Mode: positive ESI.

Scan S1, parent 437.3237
ion at 437.323, 100 = C24H46NaO5+ precursor
ion at 377.303, 27 = C22H42NaO3+
ion at 349.308, 13 = C21H42NaO2+
ion at 257.071, 7
ion at 256.069, 5
ion at 333.311, 4
ion at 313.132, 3
ion at 381.195, 3
ion at 196.032, 3
ion at 255.064, 3
ion at 81.070, 3 = C6H9+
ion at 312.129, 2
ion at 109.102, 2 = C8H13+
ion at 95.085, 2 = C7H11+
ion at 195.029, 2
ion at 224.946, 2
ion at 161.133, 2 = C12H17+
ion at 177.019, 2
ion at 147.117, 2 = C11H15+
ion at 97.101, 1 = C7H13+
ion at 197.036, 1
ion at 163.146, 1
Which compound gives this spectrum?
Likely formula C24H46O5 ([M+Na]+, ion C24H46NaO5+). RT 8.1 min.

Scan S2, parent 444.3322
ion at 141.091, 100 = C8H13O2+
ion at 95.086, 82 = C7H11+
ion at 123.080, 62 = C8H11O+
ion at 81.070, 40 = C6H9+
ion at 201.112, 14 = C10H17O4+
ion at 191.180, 8 = C14H23+
ion at 99.081, 8 = C6H11O+
ion at 209.190, 6 = C14H25O+
ion at 121.101, 6
ion at 367.284, 6 = C22H39O4+
ion at 135.117, 5
ion at 109.101, 5 = C8H13+
ion at 67.055, 4
ion at 93.070, 3
ion at 97.065, 3
ion at 227.201, 3
ion at 79.054, 3
ion at 149.133, 2
ion at 107.086, 2
ion at 69.070, 2
ion at 83.086, 2
ion at 97.101, 2
What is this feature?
Likely formula C24H42O6 ([M+NH4]+, ion C24H46NO6+). RT 8.1 min.

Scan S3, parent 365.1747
ion at 309.112, 100 = C19H17O4+
ion at 231.065, 33 = C13H11O4+
ion at 249.076, 19
ion at 105.034, 4
ion at 135.080, 4
ion at 291.101, 3
ion at 207.029, 3
ion at 189.018, 3
ion at 213.055, 3
ion at 365.174, 3 = C23H25O4+ precursor
ion at 95.086, 3
ion at 189.055, 3
ion at 81.070, 2
ion at 123.080, 1
What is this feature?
Ion formula C23H25O4+; adduct and structure open. Class: Benzene and substituted derivatives. RT 8.0 min.

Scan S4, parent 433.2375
ion at 309.112, 100 = C19H17O4+
ion at 231.065, 30 = C13H11O4+
ion at 105.034, 11 = C7H5O+
ion at 249.076, 10
ion at 291.102, 3
ion at 189.018, 2
ion at 213.055, 2
ion at 69.070, 2
ion at 217.086, 2
ion at 135.080, 2
ion at 433.238, 2 = C28H33O4+ precursor
ion at 207.029, 1
ion at 189.054, 1
ion at 377.175, 1
ion at 365.174, 1
What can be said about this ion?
Ion formula C28H33O4+; adduct and structure open. Class: Benzene and substituted derivatives. RT 8.1 min.

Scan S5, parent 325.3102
ion at 325.311, 100 = C21H41O2+ precursor
ion at 95.086, 96 = C7H11+
ion at 81.070, 81 = C6H9+
ion at 69.070, 60 = C5H9+
ion at 109.101, 52 = C8H13+
ion at 83.086, 52 = C6H11+
ion at 57.070, 48 = C4H9+
ion at 71.086, 48 = C5H11+
ion at 67.055, 48 = C5H7+
ion at 97.101, 42 = C7H13+
ion at 55.055, 28 = C4H7+
ion at 123.117, 24 = C9H15+
ion at 141.127, 24 = C9H17O+
ion at 135.117, 22
ion at 121.101, 21
ion at 107.086, 16 = C8H11+
ion at 93.070, 15 = C7H9+
ion at 111.117, 14 = C8H15+
ion at 149.133, 14 = C11H17+
ion at 79.054, 9 = C6H7+
ion at 85.101, 9 = C6H13+
ion at 307.300, 8 = C21H39O+
What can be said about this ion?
Ion formula C21H41O2+; adduct and structure open. Class: Fatty Acyls. RT 8.2 min.

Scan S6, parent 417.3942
ion at 93.055, 100 = C3H9O3+
ion at 75.044, 86 = C3H7O2+
ion at 57.034, 84 = C3H5O+
ion at 97.101, 71 = C7H13+
ion at 83.086, 55 = C6H11+
ion at 69.070, 49 = C5H9+
ion at 111.117, 37 = C8H15+
ion at 57.070, 35 = C4H9+
ion at 71.086, 31 = C5H11+
ion at 85.101, 21 = C6H13+
ion at 55.055, 18 = C4H7+
ion at 125.132, 14 = C9H17+
ion at 371.255, 12
ion at 95.086, 10 = C7H11+
ion at 81.070, 9 = C6H9+
ion at 109.101, 5 = C8H13+
ion at 139.148, 3
ion at 67.054, 3
ion at 123.117, 2
ion at 99.117, 2
ion at 107.085, 2
ion at 135.118, 2
Which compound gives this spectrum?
Likely formula C25H52O4 ([M+H]+, ion C25H53O4+). RT 8.3 min.
Candidates for C25H52O4 [M+H]+, with the chance of each: 3-[(2R)-2-hydroxydocosoxy]propane-1,2-diol, CCCCCCCCCCCCCCCCCCCCC(O)COCC(O)CO: 0.20; something else: 0.80

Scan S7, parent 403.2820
ion at 371.256, 100 = C22H36NaO3+
ion at 385.271, 28 = C23H38NaO3+
ion at 403.279, 24 = C23H40NaO4+ precursor
ion at 95.086, 5 = C7H11+
ion at 105.033, 3
ion at 109.101, 2
ion at 121.101, 2
ion at 239.040, 2
ion at 107.086, 2
ion at 123.118, 2
ion at 149.133, 2
ion at 327.765, 2
ion at 135.117, 2
ion at 93.975, 1
What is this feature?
Ion formula C23H40NaO4+; adduct and structure open. Another ion of the same compound would help confirm this. RT 8.0 min.

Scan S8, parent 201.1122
ion at 81.070, 100 = C6H9+
ion at 95.086, 82 = C7H11+
ion at 159.117, 58
ion at 145.101, 53
ion at 123.080, 43 = C8H11O+
ion at 131.086, 16
ion at 173.133, 14
ion at 67.055, 13 = C5H7+
ion at 141.091, 13 = C8H13O2+
ion at 107.086, 12 = C8H11+
ion at 119.086, 11 = C9H11+
ion at 99.081, 10 = C6H11O+
ion at 158.109, 7
ion at 105.070, 7 = C8H9+
ion at 79.054, 6 = C6H7+
ion at 99.044, 5 = C5H7O2+
ion at 85.029, 5 = C4H5O2+
ion at 55.018, 5 = C3H3O+
ion at 69.070, 4 = C5H9+
ion at 51.934, 4
Best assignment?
Ion formula C10H17O4+; adduct and structure open. RT 8.1 min.

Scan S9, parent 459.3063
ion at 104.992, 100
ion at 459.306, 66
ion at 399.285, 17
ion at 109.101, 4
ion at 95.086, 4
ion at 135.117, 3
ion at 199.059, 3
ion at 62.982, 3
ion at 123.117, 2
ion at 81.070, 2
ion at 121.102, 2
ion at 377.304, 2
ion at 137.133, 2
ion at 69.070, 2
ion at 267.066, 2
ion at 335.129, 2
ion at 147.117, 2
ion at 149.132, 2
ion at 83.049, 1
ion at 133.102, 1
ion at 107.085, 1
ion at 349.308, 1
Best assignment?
No annotation. RT 8.1 min.

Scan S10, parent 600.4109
ion at 141.091, 100 = C8H13O2+
ion at 123.080, 86 = C8H11O+
ion at 95.086, 79 = C7H11+
ion at 81.070, 37 = C6H9+
ion at 189.164, 28 = C14H21+
ion at 99.080, 21 = C6H11O+
ion at 365.268, 20 = C22H37O4+
ion at 207.174, 19 = C14H23O+
ion at 347.257, 13 = C22H35O3+
ion at 225.185, 11 = C14H25O2+
ion at 201.112, 10 = C10H17O4+
ion at 159.102, 9 = C8H15O3+
ion at 67.055, 9 = C5H7+
ion at 123.117, 8 = C9H15+
ion at 133.101, 7 = C10H13+
ion at 93.070, 5 = C7H9+
ion at 147.116, 4 = C11H15+
ion at 109.101, 4 = C8H13+
ion at 107.085, 4 = C8H11+
ion at 121.101, 4
ion at 505.349, 4
ion at 97.065, 4
Identity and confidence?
Likely formula C32H54O9 ([M+NH4]+, ion C32H58NO9+). RT 8.3 min.

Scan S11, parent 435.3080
ion at 105.034, 100 = C7H5O+
ion at 255.065, 25
ion at 311.128, 15
ion at 195.029, 14
ion at 435.309, 12 = C24H44NaO5+ precursor
ion at 379.191, 10
ion at 375.287, 6 = C22H40NaO3+
ion at 347.293, 5 = C21H40NaO2+
ion at 331.297, 3
ion at 367.191, 3
ion at 177.018, 2
ion at 95.049, 2
ion at 243.065, 1
ion at 281.081, 1
Best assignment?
Ion formula C24H44NaO5+; adduct and structure open. Another ion of the same compound would help confirm this. RT 8.2 min.

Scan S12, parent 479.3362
ion at 113.060, 100 = C6H9O2+
ion at 95.049, 14 = C6H7O+
ion at 207.174, 14 = C14H23O+
ion at 189.164, 8 = C14H21+
ion at 125.096, 7 = C8H13O+
ion at 67.055, 6 = C5H7+
ion at 143.107, 6 = C8H15O2+
ion at 165.164, 6 = C12H21+
ion at 97.101, 5 = C7H13+
ion at 109.101, 5 = C8H13+
ion at 81.070, 5 = C6H9+
ion at 95.086, 4 = C7H11+
ion at 123.117, 4
ion at 83.086, 3
ion at 119.085, 3
ion at 135.117, 3
ion at 133.101, 3
ion at 107.085, 3
ion at 71.049, 3
ion at 69.070, 2
ion at 225.187, 2
ion at 85.065, 2
Identity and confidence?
Ion formula probably C28H47O6+. RT 8.2 min.

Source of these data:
Source given for the study: environmental samples
Mass spectrometer: Q Exactive
Run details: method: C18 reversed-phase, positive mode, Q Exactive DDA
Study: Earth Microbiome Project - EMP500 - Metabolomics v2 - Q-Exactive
